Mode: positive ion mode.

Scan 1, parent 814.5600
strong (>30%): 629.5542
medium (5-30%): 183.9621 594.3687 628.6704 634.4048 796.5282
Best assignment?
Level 3: PS 38:3 | C44H80NO10P | [M+H]+. Observed at 2112 s.
Peak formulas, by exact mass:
796.5282 = C44H77O10P+•
634.4048 = C32H61NO9P+
629.5542 = C41H73O4+
594.3687 = C33H55O7P+•

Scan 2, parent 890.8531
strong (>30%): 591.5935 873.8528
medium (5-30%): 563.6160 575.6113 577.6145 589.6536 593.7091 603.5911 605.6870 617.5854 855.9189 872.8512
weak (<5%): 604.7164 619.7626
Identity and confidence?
The ion is C57H112NO5+. Observed at 4365 s.
Peak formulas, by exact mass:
617.5854 = C41H77O3+
575.6113 = C40H79O+
563.6160 = C39H79O+

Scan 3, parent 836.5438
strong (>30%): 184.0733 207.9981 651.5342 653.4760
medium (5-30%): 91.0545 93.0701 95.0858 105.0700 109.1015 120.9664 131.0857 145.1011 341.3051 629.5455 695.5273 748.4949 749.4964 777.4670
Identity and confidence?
The ion is C46H79NO10P+. Observed at 1841 s.
Peak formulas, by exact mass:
777.4670 = C43H70O10P+ (C3H9N lost)
748.4949 = C42H71NO8P+ (C4H8O2 lost)
695.5273 = C44H71O6+
341.3051 = C21H41O3+
184.0733 = C5H15NO4P+
145.1011 = C11H13+
131.0857 = C10H11+
109.1015 = C8H13+
105.0700 = C8H9+
95.0858 = C7H11+
93.0701 = C7H9+
91.0545 = C7H7+

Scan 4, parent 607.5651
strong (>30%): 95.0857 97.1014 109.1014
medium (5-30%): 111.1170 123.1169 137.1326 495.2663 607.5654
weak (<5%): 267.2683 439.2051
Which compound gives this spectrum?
The ion is C39H75O4+. Observed at 3868 s.
Peak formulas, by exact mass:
607.5654 = precursor
267.2683 = C18H35O+
137.1326 = C10H17+
123.1169 = C9H15+
111.1170 = C8H15+
109.1014 = C8H13+
97.1014 = C7H13+
95.0857 = C7H11+

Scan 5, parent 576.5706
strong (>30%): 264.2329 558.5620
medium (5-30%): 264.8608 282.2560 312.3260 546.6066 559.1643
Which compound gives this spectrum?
Ion formula probably C38H74NO2+. Observed at 3634 s.
Peak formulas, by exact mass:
558.5620 = C38H72NO+ (H2O lost)
312.3260 = C20H42NO+
264.2329 = C17H30NO+

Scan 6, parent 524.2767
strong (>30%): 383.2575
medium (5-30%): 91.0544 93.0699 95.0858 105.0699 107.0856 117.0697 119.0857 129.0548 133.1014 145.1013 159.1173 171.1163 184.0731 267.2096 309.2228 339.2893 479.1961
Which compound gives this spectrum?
The ion is C27H43NO7P+. Class: Glycerophospholipids. Observed at 466 s.
Peak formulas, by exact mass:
383.2575 = C25H35O3+
339.2893 = C21H39O3+
309.2228 = C22H29O+
184.0731 = C5H15NO4P+
171.1163 = C13H15+
159.1173 = C12H15+
145.1013 = C11H13+
133.1014 = C10H13+
129.0548 = C6H9O3+
119.0857 = C9H11+
117.0697 = C9H9+
107.0856 = C8H11+
105.0699 = C8H9+
95.0858 = C7H11+
93.0699 = C7H9+
91.0544 = C7H7+

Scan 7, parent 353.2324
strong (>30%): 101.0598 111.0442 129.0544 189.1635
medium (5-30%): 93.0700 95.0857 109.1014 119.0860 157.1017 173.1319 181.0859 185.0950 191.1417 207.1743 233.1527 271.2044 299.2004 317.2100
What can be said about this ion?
Ion formula probably C20H33O5+. Observed at 233 s.
Peak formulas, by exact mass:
317.2100 = C20H29O3+ (2 H2O lost)
299.2004 = C20H27O2+ (3 H2O lost)
271.2044 = C19H27O+ (CH6O4 lost)
233.1527 = C15H21O2+
207.1743 = C14H23O+
189.1635 = C14H21+
181.0859 = C10H13O3+
173.1319 = C13H17+
157.1017 = C12H13+
129.0544 = C6H9O3+
119.0860 = C9H11+
111.0442 = C6H7O2+
109.1014 = C8H13+
101.0598 = C5H9O2+
95.0857 = C7H11+
93.0700 = C7H9+

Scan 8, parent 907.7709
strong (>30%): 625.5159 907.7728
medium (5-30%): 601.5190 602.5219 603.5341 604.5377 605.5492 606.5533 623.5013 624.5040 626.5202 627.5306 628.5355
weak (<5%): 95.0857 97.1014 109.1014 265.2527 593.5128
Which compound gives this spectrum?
Likely formula C57H104O6 ([M+Na]+, ion C57H104NaO6+). Observed at 4270 s.
Peak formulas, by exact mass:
907.7728 = precursor
627.5306 = C39H72NaO4+
625.5159 = C39H70NaO4+
623.5013 = C39H68NaO4+
265.2527 = C18H33O+
109.1014 = C8H13+
97.1014 = C7H13+
95.0857 = C7H11+

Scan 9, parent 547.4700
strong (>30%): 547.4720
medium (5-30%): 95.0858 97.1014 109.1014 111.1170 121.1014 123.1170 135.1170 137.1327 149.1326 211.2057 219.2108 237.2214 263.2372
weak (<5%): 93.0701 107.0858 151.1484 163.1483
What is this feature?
Likely formula C35H64O5 ([M+H-H2O]+, ion C35H63O4+). Observed at 4157 s.
Peak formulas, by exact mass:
547.4720 = precursor
263.2372 = C18H31O+
237.2214 = C16H29O+
219.2108 = C16H27+
211.2057 = C14H27O+
163.1483 = C12H19+
151.1484 = C11H19+
149.1326 = C11H17+
137.1327 = C10H17+
135.1170 = C10H15+
123.1170 = C9H15+
121.1014 = C9H13+
111.1170 = C8H15+
109.1014 = C8H13+
107.0858 = C8H11+
97.1014 = C7H13+
95.0858 = C7H11+
93.0701 = C7H9+

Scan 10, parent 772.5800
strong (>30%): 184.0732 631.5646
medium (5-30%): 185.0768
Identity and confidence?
The ion is C43H83NO8P+. Observed at 3505 s.
Peak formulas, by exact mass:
631.5646 = C41H75O4+
184.0732 = C5H15NO4P+

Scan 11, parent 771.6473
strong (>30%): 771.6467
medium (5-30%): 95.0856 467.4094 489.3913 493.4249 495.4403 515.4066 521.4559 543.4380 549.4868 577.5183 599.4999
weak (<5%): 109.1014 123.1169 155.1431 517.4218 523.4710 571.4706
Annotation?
Likely formula C47H88O6 ([M+Na]+, ion C47H88NaO6+). Observed at 4089 s.
Peak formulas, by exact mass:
771.6467 = precursor
599.4999 = C37H68NaO4+
571.4706 = C35H64NaO4+
543.4380 = C33H60NaO4+
517.4218 = C31H58NaO4+
515.4066 = C31H56NaO4+
489.3913 = C29H54NaO4+
155.1431 = C10H19O+
123.1169 = C9H15+
109.1014 = C8H13+
95.0856 = C7H11+

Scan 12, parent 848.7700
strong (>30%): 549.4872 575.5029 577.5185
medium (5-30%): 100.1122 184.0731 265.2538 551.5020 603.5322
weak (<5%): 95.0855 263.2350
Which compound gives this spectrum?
The ion is C53H102NO6+. Observed at 4631 s.
Peak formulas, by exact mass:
603.5322 = C39H71O4+
577.5185 = C37H69O4+
575.5029 = C37H67O4+
551.5020 = C35H67O4+
549.4872 = C35H65O4+
265.2538 = C18H33O+
184.0731 = C9H12O4+•
95.0855 = C7H11+

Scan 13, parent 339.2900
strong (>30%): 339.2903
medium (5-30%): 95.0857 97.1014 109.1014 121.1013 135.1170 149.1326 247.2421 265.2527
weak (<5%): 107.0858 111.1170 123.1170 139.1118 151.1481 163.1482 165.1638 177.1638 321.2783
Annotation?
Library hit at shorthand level: MG 18:1 | C21H40O4 | [M+H-H2O]+. Observed at 1438 s.
Peak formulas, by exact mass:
339.2903 = precursor
265.2527 = C18H33O+ (C3H6O2 lost)
247.2421 = C18H31+ (C3H8O3 lost)
177.1638 = C13H21+
165.1638 = C12H21+
163.1482 = C12H19+
151.1481 = C11H19+
149.1326 = C11H17+
139.1118 = C9H15O+
135.1170 = C10H15+
123.1170 = C9H15+
121.1013 = C9H13+
111.1170 = C8H15+
109.1014 = C8H13+
107.0858 = C8H11+
97.1014 = C7H13+
95.0857 = C7H11+

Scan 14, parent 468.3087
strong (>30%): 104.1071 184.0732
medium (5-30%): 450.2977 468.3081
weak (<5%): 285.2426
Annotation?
Fragments are those of a lysophosphatidylcholine. Mass fits LPC 14:0, C22H46NO7P, as [M+H]+. The spectrum gives chain length, not branching or attachment site. Observed at 769 s.
Peak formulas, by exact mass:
468.3081 = precursor
450.2977 = C22H45NO6P+ (H2O lost)
285.2426 = C17H33O3+
184.0732 = C5H15NO4P+
104.1071 = C5H14NO+

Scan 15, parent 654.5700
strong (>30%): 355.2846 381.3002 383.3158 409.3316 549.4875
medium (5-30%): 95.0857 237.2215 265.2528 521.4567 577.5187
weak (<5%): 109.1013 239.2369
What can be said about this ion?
Lipid: TG 36:1 (C39H72O6, [M+NH4]+). Observed at 3721 s.
Peak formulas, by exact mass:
577.5187 = C37H69O4+ (C2H7NO2 lost)
549.4875 = C35H65O4+
521.4567 = C33H61O4+
409.3316 = C25H45O4+
383.3158 = C23H43O4+
381.3002 = C23H41O4+
355.2846 = C21H39O4+
265.2528 = C18H33O+
239.2369 = C16H31O+
237.2215 = C16H29O+
109.1013 = C8H13+
95.0857 = C7H11+

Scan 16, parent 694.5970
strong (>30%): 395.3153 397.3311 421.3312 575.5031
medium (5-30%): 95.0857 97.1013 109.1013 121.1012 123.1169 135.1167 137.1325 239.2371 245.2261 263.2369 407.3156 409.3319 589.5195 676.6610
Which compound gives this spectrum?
Likely formula C42H76O6 ([M+NH4]+, ion C42H80NO6+). Class: Glycerolipids. Observed at 3821 s.
Peak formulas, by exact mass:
589.5195 = C38H69O4+
575.5031 = C37H67O4+
421.3312 = C26H45O4+
409.3319 = C25H45O4+
407.3156 = C25H43O4+
397.3311 = C24H45O4+
395.3153 = C24H43O4+
263.2369 = C18H31O+
245.2261 = C18H29+
239.2371 = C16H31O+
137.1325 = C10H17+
135.1167 = C10H15+
123.1169 = C9H15+
121.1012 = C9H13+
109.1013 = C8H13+
97.1013 = C7H13+
95.0857 = C7H11+

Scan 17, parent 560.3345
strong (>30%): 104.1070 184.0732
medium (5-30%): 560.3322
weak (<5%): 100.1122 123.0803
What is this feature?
The ion is C28H51NO8P+. Observed at 527 s.
Peak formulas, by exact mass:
560.3322 = precursor
184.0732 = C5H15NO4P+
123.0803 = C8H11O+
104.1070 = C5H14NO+
100.1122 = C6H14N+

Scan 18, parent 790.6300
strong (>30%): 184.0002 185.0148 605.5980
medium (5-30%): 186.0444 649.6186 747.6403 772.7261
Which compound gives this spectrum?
The ion is C44H89NO8P+. Observed at 3710 s.
Peak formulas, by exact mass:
186.0444 = C8H11O3P+•
184.0002 = C3H7NO6P+

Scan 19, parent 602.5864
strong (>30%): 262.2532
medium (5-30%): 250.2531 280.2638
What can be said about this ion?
The ion is C40H76NO2+. Class: Fatty Acyls. Observed at 3672 s.
Peak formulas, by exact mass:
280.2638 = C18H34NO+
262.2532 = C18H32N+
250.2531 = C17H32N+

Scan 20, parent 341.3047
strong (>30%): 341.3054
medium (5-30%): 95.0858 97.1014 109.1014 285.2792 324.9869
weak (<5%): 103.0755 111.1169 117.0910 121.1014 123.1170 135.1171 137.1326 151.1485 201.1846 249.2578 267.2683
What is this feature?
The ion is C21H41O3+. Class: Glycerolipids. Observed at 3637 s.
Peak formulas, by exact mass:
341.3054 = precursor
285.2792 = C18H37O2+ (C3H4O lost)
267.2683 = C18H35O+ (C3H6O2 lost)
249.2578 = C18H33+ (C3H8O3 lost)
201.1846 = C12H25O2+
151.1485 = C11H19+
137.1326 = C10H17+
135.1171 = C10H15+
123.1170 = C9H15+
121.1014 = C9H13+
117.0910 = C6H13O2+
111.1169 = C8H15+
109.1014 = C8H13+
103.0755 = C5H11O2+
97.1014 = C7H13+
95.0858 = C7H11+

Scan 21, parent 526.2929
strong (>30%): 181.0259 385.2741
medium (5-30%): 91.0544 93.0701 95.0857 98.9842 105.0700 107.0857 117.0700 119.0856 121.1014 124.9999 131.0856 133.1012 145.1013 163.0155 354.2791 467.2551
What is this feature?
The ion is C27H45NO7P+. Class: Glycerophospholipids. Observed at 910 s.
Peak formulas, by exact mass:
467.2551 = C25H40O6P+ (C2H5NO lost)
385.2741 = C25H37O3+
354.2791 = C24H36NO+
181.0259 = C5H10O5P+
163.0155 = C5H8O4P+
145.1013 = C11H13+
133.1012 = C10H13+
131.0856 = C10H11+
124.9999 = C2H6O4P+
121.1014 = C9H13+
119.0856 = C9H11+
117.0700 = C9H9+
107.0857 = C8H11+
105.0700 = C8H9+
98.9842 = H4O4P+
95.0857 = C7H11+
93.0701 = C7H9+
91.0544 = C7H7+

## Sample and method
Organism or sample type: Mus musculus
Acquired on: LTQ Orbitrap Velos
Preparation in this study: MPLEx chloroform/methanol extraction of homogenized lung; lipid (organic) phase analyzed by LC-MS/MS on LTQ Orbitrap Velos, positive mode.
Study design: Mouse lungs were collected after infection with wild-type H7N9 influenza virus, mutant H7N9 viruses or mock inoculum. Lipidomics was measured at 1, 2, 4 and 7 days post infection to follow the host lipid response over time.
Method: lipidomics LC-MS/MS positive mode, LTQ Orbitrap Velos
Material: lung
Time: 1 days
Project: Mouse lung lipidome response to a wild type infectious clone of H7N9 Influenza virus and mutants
Tags: omics, lipidomics, H7N9
Accession: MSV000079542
